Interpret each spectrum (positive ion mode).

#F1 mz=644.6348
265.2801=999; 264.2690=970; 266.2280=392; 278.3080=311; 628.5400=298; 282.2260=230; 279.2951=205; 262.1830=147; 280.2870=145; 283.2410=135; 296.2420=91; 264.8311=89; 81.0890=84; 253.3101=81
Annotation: Cer 18:1;O2/25:1, C43H83NO3, [M+H-H2O]+; ceramide by its class-specific fragments. Double-bond positions are not determined. Retention time: 34.0 min.
Peak formulas, by exact mass: 283.2410 C21H31+

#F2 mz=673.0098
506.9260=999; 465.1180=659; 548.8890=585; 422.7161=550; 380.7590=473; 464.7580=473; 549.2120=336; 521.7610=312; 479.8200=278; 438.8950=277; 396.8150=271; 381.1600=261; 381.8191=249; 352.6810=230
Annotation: Unassigned. Retention time: 40.0 min.

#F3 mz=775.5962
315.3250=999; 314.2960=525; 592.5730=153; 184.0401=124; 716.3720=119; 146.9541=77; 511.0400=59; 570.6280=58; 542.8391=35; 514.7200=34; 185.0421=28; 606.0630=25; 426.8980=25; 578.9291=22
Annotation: Lipid PC 34:2 (C42H80NO8P, [M+NH4]+); chains and positions are not fixed. Retention time: 37.5 min.
Peak formulas, by exact mass: 315.3250 C20H43O2+

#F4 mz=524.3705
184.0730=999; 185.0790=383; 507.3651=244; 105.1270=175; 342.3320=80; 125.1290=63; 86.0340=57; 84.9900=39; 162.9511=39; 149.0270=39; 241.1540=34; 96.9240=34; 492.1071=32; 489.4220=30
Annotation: The ion is C26H55NO7P+. Likely class: Glycerophospholipids. Retention time: 33.5 min.
Peak formulas, by exact mass: 184.0730 C5H15NO4P+

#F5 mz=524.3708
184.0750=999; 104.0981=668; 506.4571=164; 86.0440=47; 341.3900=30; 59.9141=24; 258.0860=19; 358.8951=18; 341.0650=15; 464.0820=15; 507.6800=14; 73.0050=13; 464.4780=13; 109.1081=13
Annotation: The ion is C26H55NO7P+. Likely class: Glycerophospholipids. Retention time: 35.2 min.
Peak formulas, by exact mass: 184.0750 C12H10NO+

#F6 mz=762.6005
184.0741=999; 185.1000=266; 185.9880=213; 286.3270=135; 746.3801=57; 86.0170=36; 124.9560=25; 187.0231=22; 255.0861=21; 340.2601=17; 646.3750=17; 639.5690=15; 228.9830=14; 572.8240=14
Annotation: [M+H]+ of PC 34:0, C42H84NO8P (rule-based lipid annotation). Retention time: 38.8 min.

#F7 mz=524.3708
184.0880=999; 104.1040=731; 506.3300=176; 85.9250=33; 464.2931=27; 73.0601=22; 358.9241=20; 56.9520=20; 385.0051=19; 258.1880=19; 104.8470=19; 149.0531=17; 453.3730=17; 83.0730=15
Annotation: The ion is C26H55NO7P+. Likely class: Glycerophospholipids. Retention time: 36.4 min.

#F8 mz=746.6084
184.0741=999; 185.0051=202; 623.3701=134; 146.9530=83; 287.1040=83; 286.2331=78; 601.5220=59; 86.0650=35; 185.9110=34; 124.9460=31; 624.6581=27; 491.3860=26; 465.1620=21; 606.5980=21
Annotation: Lipid: PC O-34:1 (C42H84NO7P, [M+H]+). Retention time: 38.1 min.
Peak formulas, by exact mass: 287.1040 C13H20O5P+

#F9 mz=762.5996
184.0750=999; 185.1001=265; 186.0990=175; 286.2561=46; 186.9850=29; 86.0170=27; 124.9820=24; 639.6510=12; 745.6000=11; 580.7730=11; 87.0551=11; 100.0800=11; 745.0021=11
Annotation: Lipid PC 34:0 (C42H84NO8P, [M+H]+); chains and positions are not fixed. Retention time: 33.3 min.
Peak formulas, by exact mass: 184.0750 C12H10NO+

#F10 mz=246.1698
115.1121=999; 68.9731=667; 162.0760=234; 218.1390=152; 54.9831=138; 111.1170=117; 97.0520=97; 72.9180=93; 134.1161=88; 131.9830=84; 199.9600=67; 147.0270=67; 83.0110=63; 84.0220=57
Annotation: The ion is C12H24NO4+. Retention time: 38.6 min.
Peak formulas, by exact mass: 218.1390 C10H20NO4+ | 162.0760 C6H12NO4+ | 115.1121 C7H15O+ | 111.1170 C8H15+

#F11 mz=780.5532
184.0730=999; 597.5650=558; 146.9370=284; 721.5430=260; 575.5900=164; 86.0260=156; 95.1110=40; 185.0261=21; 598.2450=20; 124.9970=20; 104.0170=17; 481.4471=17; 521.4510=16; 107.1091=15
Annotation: [M+H]+ of PC 36:5, C44H78NO8P (rule-based lipid annotation). Retention time: 40.7 min.
Peak formulas, by exact mass: 184.0730 C5H15NO4P+

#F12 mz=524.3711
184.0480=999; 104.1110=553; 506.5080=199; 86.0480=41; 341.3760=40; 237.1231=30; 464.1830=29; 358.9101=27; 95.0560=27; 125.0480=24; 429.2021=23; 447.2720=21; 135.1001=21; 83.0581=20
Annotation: The ion is C26H55NO7P+. Likely class: Glycerophospholipids. Retention time: 38.1 min.

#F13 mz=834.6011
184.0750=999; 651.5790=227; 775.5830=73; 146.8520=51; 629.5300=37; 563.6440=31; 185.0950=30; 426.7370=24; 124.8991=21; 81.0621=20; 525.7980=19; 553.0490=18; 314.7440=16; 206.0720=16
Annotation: C48H85NO8P+; most likely C48H84NO8P as [M+H]+. No structure assigned. Likely class: Glycerophospholipids. Retention time: 39.7 min.
Peak formulas, by exact mass: 184.0750 C12H10NO+

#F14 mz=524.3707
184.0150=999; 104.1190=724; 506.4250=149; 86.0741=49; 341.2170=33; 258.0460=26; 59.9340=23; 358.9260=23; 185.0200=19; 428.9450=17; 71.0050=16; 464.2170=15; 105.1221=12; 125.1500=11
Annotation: The ion is C26H55NO7P+. Retention time: 34.8 min.
Peak formulas, by exact mass: 184.0150 C7H7NO3P+

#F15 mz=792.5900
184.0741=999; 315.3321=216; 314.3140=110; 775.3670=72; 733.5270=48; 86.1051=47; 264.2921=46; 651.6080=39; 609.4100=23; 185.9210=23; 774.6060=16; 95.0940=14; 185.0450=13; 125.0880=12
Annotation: Level 3: PC O-38:6 | C46H82NO7P | [M+H]+. Only the total of carbons and double bonds is known. Retention time: 36.6 min.

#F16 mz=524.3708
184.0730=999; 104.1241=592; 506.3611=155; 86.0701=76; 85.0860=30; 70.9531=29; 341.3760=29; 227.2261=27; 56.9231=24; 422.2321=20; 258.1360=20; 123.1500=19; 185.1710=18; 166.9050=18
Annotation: The ion is C26H55NO7P+. Likely class: Glycerophospholipids. Retention time: 38.8 min.
Peak formulas, by exact mass: 184.0730 C5H15NO4P+

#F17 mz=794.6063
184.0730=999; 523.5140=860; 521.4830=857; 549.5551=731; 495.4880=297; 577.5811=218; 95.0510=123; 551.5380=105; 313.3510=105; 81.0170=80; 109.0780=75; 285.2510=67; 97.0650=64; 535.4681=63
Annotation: [M+H]+ of PC O-38:5, C46H84NO7P (rule-based lipid annotation). Only the total of carbons and double bonds is known. Retention time: 40.6 min.
Peak formulas, by exact mass: 551.5380 C36H71O3+ | 184.0730 C5H15NO4P+ | 97.0650 C6H9O+ | 81.0170 CH5O4+

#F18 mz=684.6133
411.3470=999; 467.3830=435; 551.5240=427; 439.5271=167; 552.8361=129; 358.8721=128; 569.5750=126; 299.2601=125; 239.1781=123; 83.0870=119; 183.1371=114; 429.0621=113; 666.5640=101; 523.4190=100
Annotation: The ion is C41H82NO6+. Retention time: 35.4 min.
Peak formulas, by exact mass: 411.3470 C25H47O4+ | 299.2601 C21H33N+• | 239.1781 C18H23+ | 183.1371 C11H19O2+

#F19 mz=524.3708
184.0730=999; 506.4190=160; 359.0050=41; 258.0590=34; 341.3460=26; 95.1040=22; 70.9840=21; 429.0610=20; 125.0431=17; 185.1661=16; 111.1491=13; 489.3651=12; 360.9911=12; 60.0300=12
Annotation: The ion is C26H55NO7P+. Likely class: Glycerophospholipids. Retention time: 35.0 min.
Peak formulas, by exact mass: 184.0730 C5H15NO4P+

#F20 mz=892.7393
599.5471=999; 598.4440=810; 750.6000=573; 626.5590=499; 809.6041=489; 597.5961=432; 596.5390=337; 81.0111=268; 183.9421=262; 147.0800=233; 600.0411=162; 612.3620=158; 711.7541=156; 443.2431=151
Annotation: The ion is C57H98NO6+. Retention time: 36.7 min.
Peak formulas, by exact mass: 750.6000 C48H80NO5+ | 598.4440 C37H60NO5+ | 597.5961 C42H77O+ | 596.5390 C40H70NO2+ | 443.2431 C26H35O6+ | 147.0800 C10H11O+

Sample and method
Source: Homo sapiens
Instrument: Orbitrap Eclipse
This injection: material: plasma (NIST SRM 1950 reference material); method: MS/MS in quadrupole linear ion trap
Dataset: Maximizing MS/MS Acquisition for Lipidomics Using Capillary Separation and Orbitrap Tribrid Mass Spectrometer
